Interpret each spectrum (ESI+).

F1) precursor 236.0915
{"peaks": [[57.070,16,"C4H9+"],[70.065,12,"C4H8N+"],[72.081,7,"C4H10N+"],[84.044,7,"C4H6NO+"],[84.081,28,"C5H10N+"],[86.096,43],[107.049,100,"C7H7O+"],[111.044,13,"C6H7O2+"],[120.081,17,"C8H10N+"],[130.050,7,"C5H8NO3+"],[147.113,7],[160.079,14],[177.055,19,"C10H9O3+ (loss of C2H5NO)"],[179.106,12],[190.086,13,"C11H12NO2+ (loss of CH2O2)"],[200.071,13,"C12H10NO2+ (loss of 2 H2O)"],[208.060,11,"C10H10NO4+ (loss of C2H4)"],[213.923,25],[218.082,21],[218.117,11],[219.064,7],[236.091,57,"precursor"]]}
Assignment: Ion C12H14NO4+, likely [M+H]+ of C12H13NO4; structure open. Estimated probability 0.82. tR 1.3 min.
Chance of each structure for C12H13NO4 [M+H]+: O=C(O)C1CCC(=O)N1Cc1ccccc1O 0.06; O=C(O)C1CCC(=O)N1Cc1ccc(O)cc1 0.04; (4-hydroxyphenyl)methyl (2S)-5-oxopyrrolidine-2-carboxylate, O=C1CCC(C(=O)OCc2ccc(O)cc2)N1 0.03; none of these 0.87

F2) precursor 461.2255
{"peaks": [[70.065,20,"C4H8N+"],[72.081,41,"C4H10N+"],[84.044,32,"C4H6NO+"],[84.081,40,"C5H10N+"],[86.096,83,"C5H12N+"],[102.055,60,"C4H8NO2+"],[116.071,8,"C5H10NO2+"],[128.071,9,"C6H10NO2+"],[129.066,6,"C5H9N2O2+"],[129.102,8,"C6H13N2O+"],[132.102,59,"C6H14NO2+"],[140.068,8],[155.081,38,"C7H11N2O2+"],[173.092,87,"C7H13N2O3+"],[197.128,49,"C10H17N2O2+"],[201.087,81,"C8H13N2O4+"],[203.138,7,"C9H19N2O3+"],[241.083,10,"C10H13N2O5+"],[243.133,100,"C11H19N2O4+"],[244.140,6],[261.145,26,"C11H21N2O5+"],[330.130,11,"C13H20N3O7+"]]}
Assignment: Ion C19H33N4O9+, likely [M+H]+ of C19H32N4O9; structure open. Likely class: Polypeptides. Estimated probability 0.99. tR 1.3 min.

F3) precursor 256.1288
{"peaks": [[70.065,100,"C4H8N+"],[72.081,3],[84.081,3],[86.096,2],[98.096,6,"C6H12N+"],[129.102,3],[137.024,2],[139.087,10,"C7H11N2O+"],[165.054,4],[167.081,3],[176.070,6,"C10H10NO2+ (loss of CH8N2O2)"],[211.108,20,"C10H15N2O3+ (loss of CH3NO)"],[238.106,2],[256.130,25,"precursor"]]}
Assignment: Composition C11H18N3O4+; not identified further. Estimated probability 0.90. tR 1.4 min.

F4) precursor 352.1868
{"peaks": [[69.034,12,"C4H5O+"],[70.065,25,"C4H8N+"],[72.081,25,"C4H10N+"],[84.044,7,"C4H6NO+"],[84.081,46,"C5H10N+"],[86.096,43,"C5H12N+"],[107.049,7,"C7H7O+"],[115.039,23,"C5H7O3+"],[116.070,7,"C5H10NO2+"],[120.081,61,"C8H10N+"],[129.102,16,"C6H13N2O+"],[130.086,16,"C6H12NO2+"],[136.076,100,"C8H10NO+"],[141.066,11,"C6H9N2O2+"],[159.076,41,"C6H11N2O3+"],[166.086,49,"C9H12NO2+"],[187.071,16,"C7H11N2O4+"],[207.113,57,"C11H15N2O2+"],[231.064,12],[235.108,14,"C12H15N2O3+"],[247.110,15,"C16H13N3+•"],[352.184,32,"precursor"]]}
Assignment: Ion C17H26N3O5+, likely [M+H]+ of C17H25N3O5; structure open. Estimated probability 0.90. tR 1.4 min.
Chance of each structure for C17H25N3O5 [M+H]+: Ala-Tyr-Val, CC(N)C(=O)NC(Cc1ccc(O)cc1)C(=O)NC(C(=O)O)C(C)C 0.07; Tyr-Ala-Val, CC(NC(=O)C(N)Cc1ccc(O)cc1)C(=O)NC(C(=O)O)C(C)C 0.04; none of these 0.89

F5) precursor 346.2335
{"peaks": [[69.070,2],[70.065,5,"C4H8N+"],[72.081,6,"C4H10N+"],[84.081,5,"C5H10N+"],[86.096,100,"C5H12N+"],[87.100,3],[116.071,4,"C5H10NO2+"],[120.065,3],[129.102,3],[139.086,2],[167.082,45,"C8H11N2O2+"],[199.180,36,"C11H23N2O+"],[215.139,6,"C10H19N2O3+"],[227.176,13,"C12H23N2O2+"],[233.150,3],[273.124,3],[328.223,4,"C16H30N3O4+ (loss of H2O)"]]}
Assignment: Ion C16H32N3O5+, likely [M+H]+ of C16H31N3O5; structure open. Likely class: Polypeptides. Estimated probability 0.96. tR 1.4 min.

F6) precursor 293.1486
{"peaks": [[55.055,2,"C4H7+"],[60.056,3],[70.065,32,"C4H8N+"],[72.081,1],[81.033,2,"C5H5O+"],[83.049,7,"C5H7O+"],[84.081,4,"C5H10N+"],[86.096,7,"C5H12N+"],[96.044,26,"C5H6NO+"],[114.055,44,"C5H8NO2+"],[116.071,27,"C5H10NO2+"],[127.039,2,"C6H7O3+"],[128.107,3,"C7H14NO+"],[139.087,2,"C7H11N2O+"],[150.091,2,"C9H12NO+"],[152.107,6,"C9H14NO+"],[167.082,38,"C8H11N2O2+"],[188.070,2],[198.112,2,"C10H16NO3+ (loss of C5H5NO)"],[246.076,4],[248.092,8,"C13H14NO4+ (loss of C2H7N)"],[293.149,100,"precursor"]]}
Assignment: Composition C15H21N2O4+; not identified further. Likely class: Carboxylic acids and derivatives. Estimated probability 0.99. tR 1.5 min.
Chance of each structure for C15H20N2O4 [M+H]+: O=C(O)C1CCCN1C(=O)CCCCn1ccccc1=O 0.17; none of these 0.83

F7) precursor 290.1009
{"peaks": [[70.065,5,"C4H8N+"],[72.081,2,"C4H10N+"],[84.081,11,"C5H10N+"],[86.096,4],[107.049,2,"C7H7O+"],[108.044,10,"C6H6NO+"],[109.052,5,"C6H7NO+•"],[116.070,2,"C5H10NO2+"],[120.081,3,"C8H10N+"],[126.055,8,"C6H8NO2+"],[130.086,39],[131.090,5],[144.139,2],[165.055,7,"C9H9O3+"],[198.054,5,"C12H8NO2+ (loss of C3H8O3)"],[212.071,2,"C13H10NO2+ (loss of C2H6O3)"],[230.081,14,"C13H12NO3+ (loss of C2H4O2)"],[231.065,6,"C13H11O4+ (loss of C2H5NO)"],[272.091,41,"C15H14NO4+ (loss of H2O)"],[272.122,2],[273.095,3],[290.102,100,"precursor"]]}
Assignment: Composition C15H16NO5+; not identified further. Estimated probability 0.97. tR 1.5 min.

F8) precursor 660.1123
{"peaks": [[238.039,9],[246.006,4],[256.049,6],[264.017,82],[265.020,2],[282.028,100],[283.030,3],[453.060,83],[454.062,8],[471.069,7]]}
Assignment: Unknown. tR 1.5 min.

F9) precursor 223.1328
{"peaks": [[93.070,25,"C7H9+"],[95.085,25,"C7H11+"],[105.070,34,"C8H9+"],[107.085,34,"C8H11+"],[119.049,19,"C8H7O+"],[119.085,41,"C9H11+"],[121.065,27,"C8H9O+"],[121.101,53,"C9H13+"],[135.117,44,"C10H15+ (loss of C3H4O3)"],[147.117,25,"C11H15+ (loss of C2H4O3)"],[149.060,47,"C9H9O2+ (loss of C4H10O)"],[155.975,23],[159.117,100,"C12H15+ (loss of CH2O2 + H2O)"],[163.039,20],[163.075,23,"C10H11O2+ (loss of C3H8O)"],[165.055,39,"C9H9O3+ (loss of C4H10)"],[177.127,37,"C12H17O+ (loss of CH2O2)"],[178.050,25],[187.111,27,"C13H15O+ (loss of 2 H2O)"],[200.972,20],[205.122,64,"C13H17O2+ (loss of H2O)"],[206.045,21]]}
Assignment: Precursor ion composition C13H19O3+; no structure assigned. tR 1.5 min.

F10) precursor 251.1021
{"peaks": [[69.070,6,"C5H9+"],[72.081,7,"C4H10N+"],[76.022,6],[84.081,10,"C5H10N+"],[86.060,8,"C4H8NO+"],[86.096,28],[120.048,7],[122.027,45],[129.102,10],[133.076,5,"C8H9N2+"],[146.063,5],[163.086,8,"C9H11N2O+ (loss of C3H4O3)"],[164.037,25],[188.074,11],[203.081,8,"C11H11N2O2+ (loss of CH4O2)"],[205.098,7,"C11H13N2O2+ (loss of CH2O2)"],[206.083,10],[206.117,12],[207.076,40,"C10H11N2O3+ (loss of C2H4O)"],[221.093,7,"C11H13N2O3+ (loss of CH2O)"],[233.092,60,"C12H13N2O3+ (loss of H2O)"],[251.103,100,"precursor"]]}
Assignment: Composition C12H15N2O4+; not identified further. Estimated probability 0.99. tR 1.6 min.

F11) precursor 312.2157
{"peaks": [[70.065,5,"C4H8N+"],[83.049,10,"C5H7O+"],[84.081,9,"C5H10N+"],[86.097,5,"C5H12N+"],[120.081,5,"C8H10N+"],[131.085,8,"C10H11+"],[135.080,7,"C9H11O+"],[136.075,7,"C8H10NO+"],[145.101,8,"C11H13+"],[147.081,8,"C10H11O+"],[149.096,17,"C10H13O+"],[163.112,6,"C11H15O+"],[166.086,20,"C9H12NO2+"],[173.095,8],[179.046,6],[191.106,27],[196.072,8,"C10H12O4+•"],[210.058,25],[251.071,5],[253.143,52,"C14H21O4+ (loss of C3H9N)"],[267.150,8],[312.217,100,"precursor"]]}
Assignment: Ion C17H30NO4+, likely [M]+ of C17H30NO4; structure open. Estimated probability 0.93. tR 1.6 min.
Chance of each structure for C17H30NO4 [M]+: C[N+](C)(C)CCOC(=O)CC1CCC(=O)C1CC=CCCO (in silico) 0.13; none of these 0.87

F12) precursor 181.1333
{"peaks": [[80.049,12,"C5H6N+"],[84.081,10,"C5H10N+ (loss of C5H7NO)"],[86.096,21,"C5H12N+ (loss of C5H5NO)"],[93.070,4],[108.044,5,"C6H6NO+ (loss of C4H11N)"],[111.044,3],[111.968,9],[121.065,34,"C8H9O+ (loss of C2H8N2)"],[122.068,7],[129.979,5],[135.080,4],[136.075,4],[136.112,100,"C9H14N+ (loss of CH3NO)"],[137.116,3],[138.091,3],[139.039,8],[139.982,7],[153.103,4],[153.139,19,"C9H17N2+ (loss of CO)"],[164.070,4],[164.107,6,"C10H14NO+ (loss of NH3)"],[181.133,27,"precursor"]]}
Assignment: Composition C10H17N2O+; not identified further. Estimated probability 0.94. tR 1.6 min.
Chance of each structure for C10H16N2O [M+H]+: NCCCCCn1cccc1C=O (in silico) 0.14; none of these 0.86

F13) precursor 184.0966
{"peaks": [[81.070,2],[84.960,14],[93.070,4],[95.085,7,"C7H11+ (loss of C2H3NO3)"],[102.970,3],[105.070,9,"C8H9+ (loss of CH5NO3)"],[111.080,2],[113.964,8],[114.965,3],[117.979,4],[121.065,4,"C8H9O+ (loss of CH5NO2)"],[131.974,5],[137.060,2],[138.091,47,"C8H12NO+ (loss of CH2O2)"],[139.075,5,"C8H11O2+ (loss of CH3NO)"],[143.997,4],[149.060,4],[153.026,4],[162.031,5],[166.086,100,"C9H12NO2+ (loss of H2O)"],[167.090,5],[184.096,9,"precursor"]]}
Assignment: Ion C9H14NO3+, likely [M+H]+ of C9H13NO3; structure open. Estimated probability 0.94. tR 1.6 min.

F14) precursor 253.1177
{"peaks": [[57.070,12,"C4H9+"],[72.081,11,"C4H10N+"],[81.070,5,"C6H9+"],[84.081,24,"C5H10N+"],[86.097,12,"C5H12N+"],[120.081,6,"C8H10N+"],[136.076,5,"C8H10NO+"],[146.096,9,"C10H12N+"],[162.055,100,"C9H8NO2+ (loss of C3H9NO2)"],[175.076,12,"C11H11O2+ (loss of CH6N2O2)"],[175.123,5,"C11H15N2+ (loss of CH2O4)"],[190.050,40,"C10H8NO3+ (loss of C2H9NO)"],[194.081,16,"C10H12NO3+ (loss of C2H5NO)"],[206.118,29],[207.114,14],[208.061,56,"C10H10NO4+ (loss of C2H7N)"],[208.097,16,"C11H14NO3+ (loss of CH3NO)"],[235.060,5],[235.094,30],[236.056,5],[236.102,12],[236.128,5]]}
Assignment: Composition C12H17N2O4+; not identified further. Estimated probability 0.94. tR 1.6 min.

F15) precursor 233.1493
{"peaks": [[57.070,4],[60.045,35,"C2H6NO+"],[70.029,4],[74.060,4,"C3H8NO+"],[84.045,5,"C4H6NO+"],[84.081,6,"C5H10N+"],[85.065,5],[86.096,71,"C5H12N+"],[87.055,6,"C3H7N2O+"],[104.071,10],[109.076,10],[110.084,4],[111.044,5],[114.066,14],[130.050,11,"C5H8NO3+"],[145.084,6],[146.118,100,"C7H16NO2+ (loss of C3H5NO2)"],[148.060,9],[173.128,43,"C8H17N2O2+ (loss of C2H4O2)"],[201.123,4,"C9H17N2O3+ (loss of CH4O)"],[215.140,5,"C10H19N2O3+ (loss of H2O)"],[233.150,10,"precursor"]]}
Assignment: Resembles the [M+H]+ spectrum of Ser-Ile (CCC(C)C(NC(=O)C(N)CO)C(=O)O, m/z 219.1339); the precursor differs by +CH2. That gives C10H20N2O4 ([M+H]+). The formula is firmer than the structure. tR 1.6 min.

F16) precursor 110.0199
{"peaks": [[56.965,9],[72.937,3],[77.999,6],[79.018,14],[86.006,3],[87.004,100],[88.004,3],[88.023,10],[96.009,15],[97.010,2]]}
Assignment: Not annotated. tR 1.6 min.

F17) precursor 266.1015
{"peaks": [[69.070,19,"C5H9+"],[70.065,18,"C4H8N+"],[72.081,28,"C4H10N+"],[80.050,30,"C5H6N+"],[84.081,53,"C5H10N+"],[86.060,100,"C4H8NO+"],[86.096,42,"C5H12N+"],[107.049,8,"C7H7O+"],[110.072,12],[120.081,14,"C8H10N+"],[122.071,25],[139.039,41,"C7H7O3+"],[147.080,14,"C10H11O+"],[181.050,29,"C9H9O4+ (loss of C4H7NO)"],[202.086,15,"C12H12NO2+ (loss of CH2O2 + H2O)"],[220.096,42,"C12H14NO3+ (loss of CH2O2)"],[220.133,8],[221.129,7],[247.072,17],[248.093,7],[248.176,32],[266.103,38,"precursor"]]}
Assignment: Ion C13H16NO5+, likely [M+H]+ of C13H15NO5; structure open. Estimated probability 0.70. tR 1.7 min.
Chance of each structure for C13H15NO5 [M+H]+: O=C(NC(Cc1ccc(O)c(O)c1)C(=O)O)C1CC1 0.16; 2-(but-2-enoylamino)-3-(3,4-dihydroxyphenyl)propanoic acid, CC=CC(=O)NC(Cc1ccc(O)c(O)c1)C(=O)O (in silico) 0.04; O=C(O)C(Cc1ccc(O)c(O)c1)N1CCCC1=O 0.04; C=C(C)C(=O)NC(Cc1ccc(O)c(O)c1)C(=O)O 0.04; C=CC(=O)N(C)C(Cc1ccc(O)c(O)c1)C(=O)O 0.04; none of these 0.68

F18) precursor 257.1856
{"peaks": [[98.096,100,"C6H12N+"],[99.100,3],[257.186,41,"precursor"]]}
Assignment: Ion C13H25N2O3+, likely [M+H]+ of C13H24N2O3; structure open. Likely class: Carboxylic acids and derivatives. Estimated probability 0.98. tR 1.7 min.

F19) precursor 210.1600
{"peaks": [[71.086,4],[81.034,27,"C5H5O+"],[84.044,5,"C4H6NO+"],[95.060,100,"C5H7N2+"],[96.064,3],[99.080,4],[112.087,63,"C5H10N3+ (loss of C6H10O)"],[113.090,2],[114.055,11],[125.071,5,"C6H9N2O+ (loss of C5H11N)"],[133.101,2],[137.060,7],[142.050,11],[162.022,3],[164.107,2],[165.102,2],[192.102,2],[192.150,14,"C11H18N3+ (loss of H2O)"],[193.098,4],[210.160,60,"precursor"]]}
Assignment: Ion C11H20N3O+, likely [M+H]+ of C11H19N3O; structure open. Likely class: Fatty Acyls. Estimated probability 0.95. tR 1.7 min.

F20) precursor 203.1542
{"peaks": [[60.081,8,"C3H10N+"],[72.081,3],[86.096,25,"C5H12N+"],[93.070,4],[129.138,4],[130.065,4],[139.075,6],[139.982,6],[143.118,14],[144.081,100,"C10H10N+ (loss of C3H9N)"],[144.138,8],[146.117,14],[167.071,4],[184.133,4],[203.155,8,"precursor"]]}
Assignment: Composition C13H19N2+; not identified further. Likely class: Indoles and derivatives. Estimated probability 0.96. tR 1.7 min.
Chance of each structure for C13H19N2 [M]+: N,N,N-trimethyltryptamine, C[N+](C)(C)CCc1c[nH]c2ccccc12 0.29; none of these 0.71

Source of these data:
Source: Homo sapiens
Mass spectrometer: Q Exactive
Run details: method: C18 RP UHPLC positive, Q Exactive; material: stool; treatment: stored dry (no buffer)
Title: Neurogerm Core buffer-stored samples.
Repository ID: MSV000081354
